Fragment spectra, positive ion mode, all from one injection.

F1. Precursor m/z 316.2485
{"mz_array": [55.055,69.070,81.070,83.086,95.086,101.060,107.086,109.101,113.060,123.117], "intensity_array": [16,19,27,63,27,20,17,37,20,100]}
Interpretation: Ion C17H34NO4+, likely [M+NH4]+ of C17H30O4; structure open. It comes off at 291 s.
Peak assignments: 123.117 C9H15+; 113.060 C6H9O2+; 109.101 C8H13+; 107.086 C8H11+; 101.060 C5H9O2+; 95.086 C7H11+; 83.086 C6H11+; 81.070 C6H9+; 69.070 C5H9+; 55.055 C4H7+

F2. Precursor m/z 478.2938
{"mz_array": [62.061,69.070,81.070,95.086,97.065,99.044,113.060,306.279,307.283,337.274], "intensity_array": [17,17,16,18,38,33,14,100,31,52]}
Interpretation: lysophosphatidylethanolamine; LPE 18:2; C23H44NO7P; [M+H]+. It comes off at 304 s.
Peak assignments: 337.274 C21H37O3+; 306.279 C20H36NO+; 113.060 C6H9O2+; 99.044 C5H7O2+; 97.065 C6H9O+; 95.086 C7H11+; 81.070 C6H9+; 69.070 C5H9+; 62.061 C2H8NO+

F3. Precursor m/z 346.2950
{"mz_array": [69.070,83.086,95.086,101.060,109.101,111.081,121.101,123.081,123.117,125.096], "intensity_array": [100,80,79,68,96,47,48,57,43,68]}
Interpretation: Ion C19H40NO4+, likely [M+NH4]+ of C19H36O4; structure open. It comes off at 293 s.
Peak assignments: 125.096 C8H13O+; 123.117 C9H15+; 111.081 C7H11O+; 109.101 C8H13+; 101.060 C5H9O2+; 95.086 C7H11+; 83.086 C6H11+; 69.070 C5H9+

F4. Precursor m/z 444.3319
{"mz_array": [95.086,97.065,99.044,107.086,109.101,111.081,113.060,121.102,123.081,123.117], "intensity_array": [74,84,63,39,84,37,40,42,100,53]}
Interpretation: Ion C24H46NO6+, likely [M+NH4]+ of C24H42O6; structure open. It comes off at 310 s.
Peak assignments: 123.117 C9H15+; 113.060 C6H9O2+; 111.081 C7H11O+; 109.101 C8H13+; 107.086 C8H11+; 99.044 C5H7O2+; 97.065 C6H9O+; 95.086 C7H11+

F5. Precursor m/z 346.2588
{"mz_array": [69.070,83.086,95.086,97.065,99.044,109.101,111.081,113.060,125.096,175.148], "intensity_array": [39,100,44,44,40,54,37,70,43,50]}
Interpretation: Ion C18H36NO5+, likely [M+NH4]+ of C18H32O5; structure open. It comes off at 282 s.
Peak assignments: 175.148 C13H19+; 125.096 C8H13O+; 113.060 C6H9O2+; 111.081 C7H11O+; 109.101 C8H13+; 99.044 C5H7O2+; 97.065 C6H9O+; 95.086 C7H11+; 83.086 C6H11+; 69.070 C5H9+

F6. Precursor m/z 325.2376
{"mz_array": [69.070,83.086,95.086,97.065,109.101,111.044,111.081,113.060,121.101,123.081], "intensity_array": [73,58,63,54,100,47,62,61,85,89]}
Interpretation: Ion formula C19H33O4+; adduct and structure open. It comes off at 284 s.
Peak assignments: 113.060 C6H9O2+; 111.081 C7H11O+; 111.044 C6H7O2+; 109.101 C8H13+; 97.065 C6H9O+; 95.086 C7H11+; 83.086 C6H11+; 69.070 C5H9+

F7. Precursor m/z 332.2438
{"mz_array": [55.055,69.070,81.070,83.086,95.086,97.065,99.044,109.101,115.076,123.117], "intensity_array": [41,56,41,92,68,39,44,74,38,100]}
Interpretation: Ion C17H34NO5+, likely [M+NH4]+ of C17H30O5; structure open. It comes off at 310 s.
Peak assignments: 123.117 C9H15+; 115.076 C6H11O2+; 109.101 C8H13+; 99.044 C5H7O2+; 97.065 C6H9O+; 95.086 C7H11+; 83.086 C6H11+; 81.070 C6H9+; 69.070 C5H9+; 55.055 C4H7+

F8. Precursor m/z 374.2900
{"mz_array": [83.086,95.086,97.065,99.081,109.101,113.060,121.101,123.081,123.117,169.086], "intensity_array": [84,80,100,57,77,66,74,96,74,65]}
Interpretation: Ion C20H40NO5+, likely [M+NH4]+ of C20H36O5; structure open. It comes off at 281 s.
Peak assignments: 169.086 C9H13O3+; 123.117 C9H15+; 113.060 C6H9O2+; 109.101 C8H13+; 99.081 C6H11O+; 97.065 C6H9O+; 95.086 C7H11+; 83.086 C6H11+

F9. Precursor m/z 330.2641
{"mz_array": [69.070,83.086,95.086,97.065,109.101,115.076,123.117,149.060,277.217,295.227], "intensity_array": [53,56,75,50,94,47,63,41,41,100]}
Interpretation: Ion formula C18H36NO4+; adduct and structure open. It comes off at 299 s.
Peak assignments: 295.227 C18H31O3+ loss of H2O + NH3; 277.217 C18H29O2+ loss of 2 H2O + NH3; 149.060 C9H9O2+; 123.117 C9H15+; 115.076 C6H11O2+; 109.101 C8H13+; 97.065 C6H9O+; 95.086 C7H11+; 83.086 C6H11+; 69.070 C5H9+

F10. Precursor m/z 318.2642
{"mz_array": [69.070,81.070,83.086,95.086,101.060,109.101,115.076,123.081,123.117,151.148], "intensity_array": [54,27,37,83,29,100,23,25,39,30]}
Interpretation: Ion C17H36NO4+, likely [M+NH4]+ of C17H32O4; structure open. It comes off at 302 s.
Peak assignments: 151.148 C11H19+; 123.117 C9H15+; 115.076 C6H11O2+; 109.101 C8H13+; 101.060 C5H9O2+; 95.086 C7H11+; 83.086 C6H11+; 81.070 C6H9+; 69.070 C5H9+

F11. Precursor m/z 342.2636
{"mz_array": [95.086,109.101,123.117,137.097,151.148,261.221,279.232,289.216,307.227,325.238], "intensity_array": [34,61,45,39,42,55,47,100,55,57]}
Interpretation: Ion C19H36NO4+, likely [M+NH4]+ of C19H32O4; structure open. It comes off at 303 s.
Peak assignments: 325.238 C19H33O4+ loss of NH3; 307.227 C19H31O3+ loss of H2O + NH3; 289.216 C19H29O2+ loss of 2 H2O + NH3; 279.232 C18H31O2+ loss of CH5NO2; 261.221 C18H29O+ loss of CH7NO3; 151.148 C11H19+; 123.117 C9H15+; 109.101 C8H13+; 95.086 C7H11+

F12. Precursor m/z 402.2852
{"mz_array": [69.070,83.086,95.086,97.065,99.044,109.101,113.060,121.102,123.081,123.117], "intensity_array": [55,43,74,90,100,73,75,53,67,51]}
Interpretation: Ion C21H40NO6+, likely [M+NH4]+ of C21H36O6; structure open. It comes off at 297 s.
Peak assignments: 123.117 C9H15+; 113.060 C6H9O2+; 109.101 C8H13+; 99.044 C5H7O2+; 97.065 C6H9O+; 95.086 C7H11+; 83.086 C6H11+; 69.070 C5H9+

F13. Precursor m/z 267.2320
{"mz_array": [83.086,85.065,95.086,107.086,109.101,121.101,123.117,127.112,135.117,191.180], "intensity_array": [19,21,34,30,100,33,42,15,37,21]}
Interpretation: Ion C17H31O2+, likely [M+H]+ of C17H30O2; structure open. It comes off at 284 s.
Peak assignments: 191.180 C14H23+ loss of C3H8O2; 135.117 C10H15+; 127.112 C8H15O+; 123.117 C9H15+; 109.101 C8H13+; 107.086 C8H11+; 95.086 C7H11+; 85.065 C5H9O+; 83.086 C6H11+

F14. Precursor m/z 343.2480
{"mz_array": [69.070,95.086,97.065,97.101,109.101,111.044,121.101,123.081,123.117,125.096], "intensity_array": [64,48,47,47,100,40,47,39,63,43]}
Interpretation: Ion C19H35O5+, likely [M+H]+ of C19H34O5; structure open. It comes off at 284 s.
Peak assignments: 125.096 C8H13O+; 123.117 C9H15+; 111.044 C6H7O2+; 109.101 C8H13+; 97.101 C7H13+; 97.065 C6H9O+; 95.086 C7H11+; 69.070 C5H9+
Structure candidates for C19H34O5 [M+H]+, most likely first: 2,2,14,14-tetramethyl-8-oxopentadecanedioic acid, CC(C)(CCCCCC(=O)CCCCCC(C)(C)C(=O)O)C(=O)O: 0.28; none of these: 0.72

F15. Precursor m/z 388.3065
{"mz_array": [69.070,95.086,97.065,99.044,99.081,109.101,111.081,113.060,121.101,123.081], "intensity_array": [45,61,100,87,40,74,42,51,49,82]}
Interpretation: Ion C21H42NO5+, likely [M+NH4]+ of C21H38O5; structure open. It comes off at 285 s.
Peak assignments: 113.060 C6H9O2+; 111.081 C7H11O+; 109.101 C8H13+; 99.081 C6H11O+; 99.044 C5H7O2+; 97.065 C6H9O+; 95.086 C7H11+; 69.070 C5H9+

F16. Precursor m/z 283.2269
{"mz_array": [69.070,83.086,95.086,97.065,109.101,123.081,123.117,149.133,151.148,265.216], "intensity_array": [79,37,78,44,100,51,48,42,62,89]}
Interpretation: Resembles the [M+H-H2O]+ spectrum of FA 16:1 (m/z 237.2213); the precursor differs by +CH2O2. (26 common, 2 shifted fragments) That gives C17H31O3+. The formula is firmer than the structure. It comes off at 290 s.
Peak assignments: 265.216 C17H29O2+ loss of H2O; 149.133 C11H17+; 123.117 C9H15+; 109.101 C8H13+; 97.065 C6H9O+; 95.086 C7H11+; 83.086 C6H11+; 69.070 C5H9+

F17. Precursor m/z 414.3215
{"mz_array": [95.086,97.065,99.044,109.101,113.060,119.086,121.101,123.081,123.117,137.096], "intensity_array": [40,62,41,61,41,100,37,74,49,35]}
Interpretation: Ion formula C23H44NO5+; adduct and structure open. It comes off at 295 s.
Peak assignments: 123.117 C9H15+; 119.086 C9H11+; 113.060 C6H9O2+; 109.101 C8H13+; 99.044 C5H7O2+; 97.065 C6H9O+; 95.086 C7H11+

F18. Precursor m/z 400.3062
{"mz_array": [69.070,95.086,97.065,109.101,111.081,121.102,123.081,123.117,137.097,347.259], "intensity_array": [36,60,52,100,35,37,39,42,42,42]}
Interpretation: Ion formula C22H42NO5+; adduct and structure open. It comes off at 313 s.
Peak assignments: 347.259 C22H35O3+ loss of 2 H2O + NH3; 123.117 C9H15+; 111.081 C7H11O+; 109.101 C8H13+; 97.065 C6H9O+; 95.086 C7H11+; 69.070 C5H9+

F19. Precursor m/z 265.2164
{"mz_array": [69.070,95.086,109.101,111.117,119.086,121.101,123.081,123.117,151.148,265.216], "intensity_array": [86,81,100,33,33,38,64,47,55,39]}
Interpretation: Ion formula C17H29O2+; adduct and structure open. Possibly an in-source product of F16. It comes off at 289 s.
Peak assignments: 265.216 C17H29O2+ (precursor); 151.148 C11H19+; 123.117 C9H15+; 119.086 C9H11+; 111.117 C8H15+; 109.101 C8H13+; 95.086 C7H11+; 69.070 C5H9+

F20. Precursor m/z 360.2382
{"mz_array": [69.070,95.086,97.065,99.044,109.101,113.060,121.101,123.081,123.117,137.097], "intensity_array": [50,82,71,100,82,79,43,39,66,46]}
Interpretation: Ion C18H34NO6+, likely [M+NH4]+ of C18H30O6; structure open. It comes off at 296 s.
Peak assignments: 123.117 C9H15+; 113.060 C6H9O2+; 109.101 C8H13+; 99.044 C5H7O2+; 97.065 C6H9O+; 95.086 C7H11+; 69.070 C5H9+

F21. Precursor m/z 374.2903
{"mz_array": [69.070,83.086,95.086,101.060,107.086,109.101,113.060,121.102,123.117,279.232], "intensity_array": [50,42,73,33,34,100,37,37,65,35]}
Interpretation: Ion C20H40NO5+, likely [M+NH4]+ of C20H36O5; structure open. It comes off at 302 s.
Peak assignments: 279.232 C18H31O2+ loss of C2H9NO3; 123.117 C9H15+; 113.060 C6H9O2+; 109.101 C8H13+; 107.086 C8H11+; 101.060 C5H9O2+; 95.086 C7H11+; 83.086 C6H11+; 69.070 C5H9+

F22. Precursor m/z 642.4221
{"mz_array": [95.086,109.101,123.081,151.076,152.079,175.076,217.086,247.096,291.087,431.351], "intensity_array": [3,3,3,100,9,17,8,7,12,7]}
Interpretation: Ion C34H60NO10+, likely [M+NH4]+ of C34H56O10; structure open. Likely class: Prenol lipids. It comes off at 311 s.
Peak assignments: 431.351 C28H47O3+; 291.087 C15H15O6+; 247.096 C14H15O4+; 217.086 C13H13O3+; 175.076 C11H11O2+; 151.076 C9H11O2+

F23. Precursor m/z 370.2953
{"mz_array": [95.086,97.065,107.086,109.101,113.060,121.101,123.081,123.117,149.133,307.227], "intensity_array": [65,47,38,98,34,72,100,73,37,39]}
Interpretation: Ion formula C21H40NO4+; adduct and structure open. It comes off at 303 s.
Peak assignments: 307.227 C19H31O3+ loss of C2H9NO; 149.133 C11H17+; 123.117 C9H15+; 113.060 C6H9O2+; 109.101 C8H13+; 107.086 C8H11+; 97.065 C6H9O+; 95.086 C7H11+

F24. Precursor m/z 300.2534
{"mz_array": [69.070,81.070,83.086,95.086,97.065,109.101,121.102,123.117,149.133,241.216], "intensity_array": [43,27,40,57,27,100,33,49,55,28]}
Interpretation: Ion C17H34NO3+, likely [M+NH4]+ of C17H30O3; structure open. It comes off at 295 s.
Peak assignments: 241.216 C15H29O2+ loss of C2H5NO; 149.133 C11H17+; 123.117 C9H15+; 109.101 C8H13+; 97.065 C6H9O+; 95.086 C7H11+; 83.086 C6H11+; 81.070 C6H9+; 69.070 C5H9+

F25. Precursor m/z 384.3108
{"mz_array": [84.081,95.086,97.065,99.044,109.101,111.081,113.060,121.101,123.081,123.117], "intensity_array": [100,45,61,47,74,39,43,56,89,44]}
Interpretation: Tentative composition C22H42NO4+. It comes off at 305 s.
Peak assignments: 123.117 C9H15+; 113.060 C6H9O2+; 111.081 C7H11O+; 109.101 C8H13+; 99.044 C5H7O2+; 97.065 C6H9O+; 95.086 C7H11+

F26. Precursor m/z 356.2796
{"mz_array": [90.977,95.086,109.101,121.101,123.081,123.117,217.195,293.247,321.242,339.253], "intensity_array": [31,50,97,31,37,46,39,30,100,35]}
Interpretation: Ion formula C20H38NO4+; adduct and structure open. It comes off at 304 s.
Peak assignments: 339.253 C20H35O4+ loss of NH3; 321.242 C20H33O3+ loss of H2O + NH3; 293.247 C19H33O2+ loss of CH5NO2; 123.117 C9H15+; 109.101 C8H13+; 95.086 C7H11+

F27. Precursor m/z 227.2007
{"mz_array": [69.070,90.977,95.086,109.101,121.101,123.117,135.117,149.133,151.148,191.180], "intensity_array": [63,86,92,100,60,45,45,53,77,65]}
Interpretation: Ion C14H27O2+, likely [M+H]+ of C14H26O2; structure open. It comes off at 292 s.
Peak assignments: 191.180 C14H23+ loss of 2 H2O; 151.148 C11H19+ loss of C3H8O2; 149.133 C11H17+ loss of C3H10O2; 123.117 C9H15+; 109.101 C8H13+; 95.086 C7H11+; 69.070 C5H9+

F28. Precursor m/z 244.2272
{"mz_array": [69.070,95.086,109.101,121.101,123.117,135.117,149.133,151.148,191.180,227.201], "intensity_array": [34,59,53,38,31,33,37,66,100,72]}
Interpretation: Ion formula C14H30NO2+; adduct and structure open. It comes off at 290 s.
Peak assignments: 227.201 C14H27O2+ loss of NH3; 191.180 C14H23+ loss of 2 H2O + NH3; 151.148 C11H19+ loss of C3H11NO2; 149.133 C11H17+ loss of C3H13NO2; 123.117 C9H15+; 109.101 C8H13+; 95.086 C7H11+; 69.070 C5H9+

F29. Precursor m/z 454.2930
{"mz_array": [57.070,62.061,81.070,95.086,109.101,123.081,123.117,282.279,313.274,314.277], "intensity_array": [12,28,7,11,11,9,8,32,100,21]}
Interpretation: Level 3: LPE 16:0 | C21H44NO7P | [M+H]+. Branching and the place of the chain on the backbone are not determined. It comes off at 313 s.
Peak assignments: 313.274 C19H37O3+; 282.279 C18H36NO+; 123.117 C9H15+; 109.101 C8H13+; 95.086 C7H11+; 81.070 C6H9+; 62.061 C2H8NO+; 57.070 C4H9+

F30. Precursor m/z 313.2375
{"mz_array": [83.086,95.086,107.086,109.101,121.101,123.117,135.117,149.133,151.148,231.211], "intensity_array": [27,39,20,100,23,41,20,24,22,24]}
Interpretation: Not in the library, but it fragments like FA 16:1 offset by +58.0055 = +C2H2O2. 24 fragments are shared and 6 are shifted. That gives C18H32O4 ([M+H]+). Treat the relationship as a lead only. It comes off at 290 s.
Peak assignments: 151.148 C11H19+; 149.133 C11H17+; 135.117 C10H15+; 123.117 C9H15+; 109.101 C8H13+; 107.086 C8H11+; 95.086 C7H11+; 83.086 C6H11+

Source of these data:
Sample origin: Mus musculus
Mass spectrometer: Q Exactive
Sample: material: feces; treatment: mono-colonized with Bacteroides massiliensis
Study: Mono-Colonized GF Reporter Mice
Accession: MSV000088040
